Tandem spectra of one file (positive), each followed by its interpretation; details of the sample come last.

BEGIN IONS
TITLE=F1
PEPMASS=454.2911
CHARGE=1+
313.2733 100 C19H37O3+
282.2777 39 C18H36NO+
253.1388 26
314.2727 25
95.0835 18
285.0643 17
315.2767 16
149.0569 15
133.0989 14
215.0192 13
121.0979 13
98.9818 11
136.9358 9
81.0670 9
233.0833 9
338.1697 9
351.1885 8
199.1655 8
335.2216 8 C20H31O4+
177.0961 8
237.1155 8
103.0359 7
185.1286 7
259.1240 7
89.0553 7
367.2816 7
198.0564 7
137.0548 7
196.0984 7
333.1699 7
248.1918 6
282.0802 6
285.1572 6
153.0828 6
154.0668 6
263.1284 6
END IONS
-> Fragments are those of a lysophosphatidylethanolamine. Mass fits LPE 16:0, C21H44NO7P, as [M+H]+. Observed at 6.7 min.

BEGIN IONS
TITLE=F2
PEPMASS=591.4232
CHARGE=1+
411.3598 100 C29H47O+
412.3619 31
589.4274 10
413.3639 6
393.3511 5 C29H45+
END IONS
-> Likely formula C35H58O7 ([M+H]+, ion C35H59O7+). Observed at 8.2 min.
Chance of each structure for C35H58O7 [M+H]+: CCC(CCC(C)C1CCC2C3C(=O)C=C4CC(OC5OC(CO)C(O)C(O)C5O)CCC4(C)C3CCC12C)C(C)C (47%) | other (53%)

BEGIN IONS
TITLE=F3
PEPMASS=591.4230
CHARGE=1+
411.3591 100 C29H47O+
412.3621 29
413.3685 5
END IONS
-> Likely formula C35H58O7 ([M+H]+, ion C35H59O7+). Observed at 8.2 min.
Chance of each structure for C35H58O7 [M+H]+: CCC(CCC(C)C1CCC2C3C(=O)C=C4CC(OC5OC(CO)C(O)C(O)C5O)CCC4(C)C3CCC12C)C(C)C (47%) | other (53%)

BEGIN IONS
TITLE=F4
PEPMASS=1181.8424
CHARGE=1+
411.3594 100 C29H47O+
591.4210 59
412.3622 31
592.4247 21
429.3698 16 C29H49O2+
593.4295 6
430.3694 5
END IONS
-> The ion is C70H117O14+. Likely class: Steroids and steroid derivatives. Observed at 8.3 min.

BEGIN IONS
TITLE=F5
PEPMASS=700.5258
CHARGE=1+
337.2713 100 C21H37O3+
697.5554 34
698.5709 34
184.0726 26 C5H15NO4P+
262.2498 25
338.2725 13
364.2615 13
700.5356 13
309.2787 13 C20H37O2+
311.2921 13 C20H39O2+
279.2695 10
280.2670 10
123.1096 9
263.2357 8 C18H31O+
559.4993 8
181.1204 8
284.2852 7
221.1218 6
417.2407 6 C21H38O6P+
399.2460 6
419.2473 6
590.0577 6
495.4112 6
87.0355 6
123.0412 6
133.0801 6
111.1128 6
117.0908 6 C6H13O2+
217.1352 5
191.1432 5 C13H19O+
83.0798 5
97.0972 5
278.2469 5 C18H32NO+
512.3804 5
523.3909 5 C31H56O4P+
697.4807 5
END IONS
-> The ion is C39H75NO7P+. Likely class: Glycerophospholipids. Observed at 10.3 min.

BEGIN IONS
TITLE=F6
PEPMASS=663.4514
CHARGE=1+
495.2634 100 C30H40O4P+
551.3231 69
607.3869 48 C38H56O4P+ loss of C4H8
496.2633 30
439.2014 24 C26H32O4P+
552.3310 16
608.3921 11
661.5278 8
663.4493 8 C42H64O4P+ precursor
365.1370 6
497.2657 6
325.1921 5
311.2859 5
440.2136 5
END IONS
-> Putatively Tris(2,4-di-tert-butylphenyl)phosphate (C42H63O4P, [M+H]+): c1c(C(C)(C)C)ccc(OP(=O)(Oc2ccc(C(C)(C)C)cc2C(C)(C)C)Oc2ccc(C(C)(C)C)cc2C(C)(C)C)c1C(C)(C)C. Compound class: Organic phosphoric acids and derivatives. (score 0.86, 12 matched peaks). Observed at 12.6 min.

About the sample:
Organism: Homo sapiens
MS platform: maXis
Study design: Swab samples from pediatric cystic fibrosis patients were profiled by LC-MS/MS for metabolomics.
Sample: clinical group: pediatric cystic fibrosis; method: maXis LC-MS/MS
Study: Pediatric CF samples
Keywords: Cystic fibrosis, pediatric
